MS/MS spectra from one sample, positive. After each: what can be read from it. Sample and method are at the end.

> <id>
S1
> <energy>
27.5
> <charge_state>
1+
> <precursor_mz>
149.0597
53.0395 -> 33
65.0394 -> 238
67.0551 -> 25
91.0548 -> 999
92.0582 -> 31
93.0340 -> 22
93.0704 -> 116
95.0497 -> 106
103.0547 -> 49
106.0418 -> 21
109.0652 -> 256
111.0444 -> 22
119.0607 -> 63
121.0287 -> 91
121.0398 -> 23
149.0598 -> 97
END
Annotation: Composition C9H9O2+; not identified further.
Fragment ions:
  65.0394 C5H5+ (loss of C4H4O2)
  91.0548 C7H7+ (loss of C2H2O2)
  93.0704 C7H9+ (loss of C2O2)
  95.0497 C6H7O+ (loss of C3H2O)
  103.0547 C8H7+ (loss of CH2O2)
  121.0287 C7H5O2+ (loss of C2H4)
  149.0598 precursor

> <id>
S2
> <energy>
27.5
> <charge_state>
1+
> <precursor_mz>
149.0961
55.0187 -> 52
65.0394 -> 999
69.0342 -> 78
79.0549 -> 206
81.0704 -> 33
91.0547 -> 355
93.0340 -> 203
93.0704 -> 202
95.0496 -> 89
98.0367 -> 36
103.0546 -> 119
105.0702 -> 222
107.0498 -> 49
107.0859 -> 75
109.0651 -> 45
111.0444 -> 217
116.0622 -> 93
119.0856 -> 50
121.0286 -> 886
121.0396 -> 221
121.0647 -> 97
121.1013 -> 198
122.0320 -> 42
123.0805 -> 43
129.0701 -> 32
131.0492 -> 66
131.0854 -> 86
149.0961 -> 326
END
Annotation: Composition C10H13O+; not identified further.
Fragment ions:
  55.0187 C3H3O+ (loss of C7H10)
  65.0394 C5H5+ (loss of C5H8O)
  69.0342 C4H5O+ (loss of C6H8)
  79.0549 C6H7+ (loss of C4H6O)
  91.0547 C7H7+ (loss of C3H6O)
  93.0340 C6H5O+ (loss of C4H8)
  93.0704 C7H9+ (loss of C3H4O)
  95.0496 C6H7O+ (loss of C4H6)
  103.0546 C8H7+ (loss of C2H6O)
  105.0702 C8H9+ (loss of C2H4O)
  107.0498 C7H7O+ (loss of C3H6)
  107.0859 C8H11+ (loss of C2H2O)
  109.0651 C7H9O+ (loss of C3H4)
  119.0856 C9H11+ (loss of CH2O)
  121.0647 C8H9O+ (loss of C2H4)
  121.1013 C9H13+ (loss of CO)
  123.0805 C8H11O+ (loss of C2H2)
  131.0854 C10H11+ (loss of H2O)
  149.0961 precursor

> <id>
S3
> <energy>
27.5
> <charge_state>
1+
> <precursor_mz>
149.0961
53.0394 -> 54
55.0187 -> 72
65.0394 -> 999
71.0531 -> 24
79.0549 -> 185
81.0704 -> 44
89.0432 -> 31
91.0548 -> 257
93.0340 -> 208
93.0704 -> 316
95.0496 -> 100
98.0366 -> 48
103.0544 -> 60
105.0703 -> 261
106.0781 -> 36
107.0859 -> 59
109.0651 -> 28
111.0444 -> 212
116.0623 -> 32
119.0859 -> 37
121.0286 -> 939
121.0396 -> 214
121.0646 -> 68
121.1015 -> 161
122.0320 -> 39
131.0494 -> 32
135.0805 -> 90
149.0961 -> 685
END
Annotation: Composition C10H13O+; not identified further.
Fragment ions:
  53.0394 C4H5+ (loss of C6H8O)
  55.0187 C3H3O+ (loss of C7H10)
  65.0394 C5H5+ (loss of C5H8O)
  79.0549 C6H7+ (loss of C4H6O)
  81.0704 C6H9+ (loss of C4H4O)
  91.0548 C7H7+ (loss of C3H6O)
  93.0340 C6H5O+ (loss of C4H8)
  93.0704 C7H9+ (loss of C3H4O)
  95.0496 C6H7O+ (loss of C4H6)
  103.0544 C8H7+ (loss of C2H6O)
  105.0703 C8H9+ (loss of C2H4O)
  107.0859 C8H11+ (loss of C2H2O)
  121.0646 C8H9O+ (loss of C2H4)
  121.1015 C9H13+ (loss of CO)
  135.0805 C9H11O+ (loss of CH2)
  149.0961 precursor

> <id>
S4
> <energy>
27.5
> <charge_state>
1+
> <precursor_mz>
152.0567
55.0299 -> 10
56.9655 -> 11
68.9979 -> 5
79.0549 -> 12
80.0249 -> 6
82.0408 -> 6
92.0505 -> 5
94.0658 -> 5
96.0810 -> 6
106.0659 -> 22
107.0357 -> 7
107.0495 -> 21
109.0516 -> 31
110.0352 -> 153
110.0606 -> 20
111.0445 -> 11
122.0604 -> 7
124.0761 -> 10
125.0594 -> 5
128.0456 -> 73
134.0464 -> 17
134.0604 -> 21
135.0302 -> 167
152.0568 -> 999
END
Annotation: Composition C5H6N5O+; not identified further.
Fragment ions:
  55.0299 C2H3N2+ (loss of C3H3N3O)
  107.0357 C4H3N4+ (loss of CH3NO)
  109.0516 C4H5N4+ (loss of HNCO)
  110.0352 C4H4N3O+ (loss of CH2N2)
  134.0464 C5H4N5+ (loss of H2O)
  135.0302 C5H3N4O+ (loss of NH3)
  152.0568 precursor

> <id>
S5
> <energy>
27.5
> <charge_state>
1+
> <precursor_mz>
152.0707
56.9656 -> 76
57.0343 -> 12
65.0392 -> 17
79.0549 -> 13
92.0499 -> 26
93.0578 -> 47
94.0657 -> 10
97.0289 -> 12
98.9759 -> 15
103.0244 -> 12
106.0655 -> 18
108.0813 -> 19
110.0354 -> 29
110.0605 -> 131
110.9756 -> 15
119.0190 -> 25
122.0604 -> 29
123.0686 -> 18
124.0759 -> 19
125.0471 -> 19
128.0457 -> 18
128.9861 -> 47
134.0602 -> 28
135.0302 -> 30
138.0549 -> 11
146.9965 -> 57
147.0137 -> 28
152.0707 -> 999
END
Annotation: C8H10NO2+; most likely C8H9NO2 as [M+H]+. No structure assigned.
Fragment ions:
  57.0343 C3H5O+ (loss of C5H5NO)
  65.0392 C5H5+ (loss of C3H5NO2)
  79.0549 C6H7+ (loss of C2H3NO2)
  92.0499 C6H6N+ (loss of C2H4O2)
  93.0578 C6H7N+•
  94.0657 C6H8N+ (loss of C2H2O2)
  97.0289 C5H5O2+ (loss of C3H5N)
  106.0655 C7H8N+ (loss of CH2O2)
  108.0813 C7H10N+ (loss of CO2)
  110.0605 C6H8NO+ (loss of C2H2O)
  122.0604 C7H8NO+ (loss of CH2O)
  123.0686 C7H9NO+•
  124.0759 C7H10NO+ (loss of CO)
  125.0471 C6H7NO2+•
  134.0602 C8H8NO+ (loss of H2O)
  138.0549 C7H8NO2+ (loss of CH2)
  152.0707 precursor

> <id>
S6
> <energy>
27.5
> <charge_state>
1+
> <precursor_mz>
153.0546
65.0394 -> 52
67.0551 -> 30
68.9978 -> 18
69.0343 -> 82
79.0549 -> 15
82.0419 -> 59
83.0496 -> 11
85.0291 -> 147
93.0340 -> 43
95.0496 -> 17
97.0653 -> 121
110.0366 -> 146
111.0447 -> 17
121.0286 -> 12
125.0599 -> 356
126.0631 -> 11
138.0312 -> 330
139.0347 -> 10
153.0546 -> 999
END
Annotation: Level 3: related to the [M+H-H2O]+ ion of Syringic acid, COc1cc(C(=O)O)cc(OC)c1O, with -CO (-27.9949 Da). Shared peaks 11, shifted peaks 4. That gives C8H9O3+. Treat the relationship as a lead only. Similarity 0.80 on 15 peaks.
Fragment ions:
  65.0394 C5H5+ (loss of C3H4O3)
  67.0551 C5H7+ (loss of C3H2O3)
  69.0343 C4H5O+ (loss of C4H4O2)
  79.0549 C6H7+ (loss of C2H2O3)
  83.0496 C5H7O+ (loss of C3H2O2)
  85.0291 C4H5O2+ (loss of C4H4O)
  93.0340 C6H5O+ (loss of C2H4O2)
  95.0496 C6H7O+ (loss of C2H2O2)
  97.0653 C6H9O+ (loss of C2O2)
  110.0366 C6H6O2+•
  111.0447 C6H7O2+ (loss of C2H2O)
  125.0599 C7H9O2+ (loss of CO)
  138.0312 C7H6O3+•
  153.0546 precursor

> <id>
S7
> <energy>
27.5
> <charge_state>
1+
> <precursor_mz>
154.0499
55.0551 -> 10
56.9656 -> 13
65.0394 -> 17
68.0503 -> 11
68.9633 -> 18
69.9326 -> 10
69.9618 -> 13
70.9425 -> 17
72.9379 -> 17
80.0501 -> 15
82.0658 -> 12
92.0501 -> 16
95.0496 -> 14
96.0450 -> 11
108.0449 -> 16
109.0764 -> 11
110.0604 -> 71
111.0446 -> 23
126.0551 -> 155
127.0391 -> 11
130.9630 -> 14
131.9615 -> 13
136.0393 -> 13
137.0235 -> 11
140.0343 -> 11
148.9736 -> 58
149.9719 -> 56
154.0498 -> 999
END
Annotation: Composition C7H8NO3+; not identified further.
Structure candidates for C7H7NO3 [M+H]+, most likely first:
  3-amino-5-hydroxybenzoic acid, Nc1cc(O)cc(C(=O)O)c1 0.26
  5-hydroxy-6-methylpyridine-3-carboxylic acid, Cc1ncc(C(=O)O)cc1O 0.06
  1-hydroxy-3-[(Z)-prop-1-enyl]pyrrole-2,5-dione, CC=CC1=CC(=O)N(O)C1=O 0.05
  not listed 0.63
Fragment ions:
  55.0551 C4H7+ (loss of C3HNO3)
  65.0394 C5H5+ (loss of C2H3NO3)
  68.0503 C4H6N+ (loss of C3H2O3)
  80.0501 C5H6N+ (loss of C2H2O3)
  82.0658 C5H8N+ (loss of C2O3)
  92.0501 C6H6N+ (loss of CH2O3)
  95.0496 C6H7O+ (loss of CHNO2)
  96.0450 C5H6NO+ (loss of C2H2O2)
  108.0449 C6H6NO+ (loss of CH2O2)
  110.0604 C6H8NO+ (loss of CO2)
  111.0446 C6H7O2+ (loss of HNCO)
  126.0551 C6H8NO2+ (loss of CO)
  127.0391 C6H7O3+ (loss of HCN)
  136.0393 C7H6NO2+ (loss of H2O)
  137.0235 C7H5O3+ (loss of NH3)
  140.0343 C6H6NO3+ (loss of CH2)
  154.0498 precursor

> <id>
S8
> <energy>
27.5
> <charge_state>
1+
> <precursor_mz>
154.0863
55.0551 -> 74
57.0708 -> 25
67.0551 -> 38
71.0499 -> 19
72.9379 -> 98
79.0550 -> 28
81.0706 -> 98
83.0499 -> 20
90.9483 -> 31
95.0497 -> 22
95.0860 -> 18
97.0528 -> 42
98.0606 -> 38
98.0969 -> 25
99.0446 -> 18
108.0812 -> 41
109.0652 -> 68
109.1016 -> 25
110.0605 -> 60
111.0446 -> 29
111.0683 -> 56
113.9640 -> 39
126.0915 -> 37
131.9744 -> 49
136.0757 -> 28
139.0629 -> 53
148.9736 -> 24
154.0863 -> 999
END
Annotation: Composition C8H12NO2+; not identified further.
Fragment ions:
  55.0551 C4H7+ (loss of C4H5NO2)
  57.0708 C4H9+ (loss of C4H3NO2)
  67.0551 C5H7+ (loss of C3H5NO2)
  71.0499 C4H7O+ (loss of C4H5NO)
  79.0550 C6H7+ (loss of C2H5NO2)
  81.0706 C6H9+ (loss of C2H3NO2)
  83.0499 C5H7O+ (loss of C3H5NO)
  95.0497 C6H7O+ (loss of C2H5NO)
  95.0860 C7H11+ (loss of CHNO2)
  98.0606 C5H8NO+ (loss of C3H4O)
  98.0969 C6H12N+ (loss of C2O2)
  99.0446 C5H7O2+ (loss of C3H5N)
  108.0812 C7H10N+ (loss of CH2O2)
  109.0652 C7H9O+ (loss of CH3NO)
  110.0605 C6H8NO+ (loss of C2H4O)
  111.0446 C6H7O2+ (loss of C2H5N)
  126.0915 C7H12NO+ (loss of CO)
  136.0757 C8H10NO+ (loss of H2O)
  139.0629 C7H9NO2+•
  154.0863 precursor

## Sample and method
Species named by the depositors: Artocarpus heterophyllus
Acquired on: Q Exactive
Project: Reference metabolome of Artocarpus heterophyllus, several tissues, redundant spectra removed
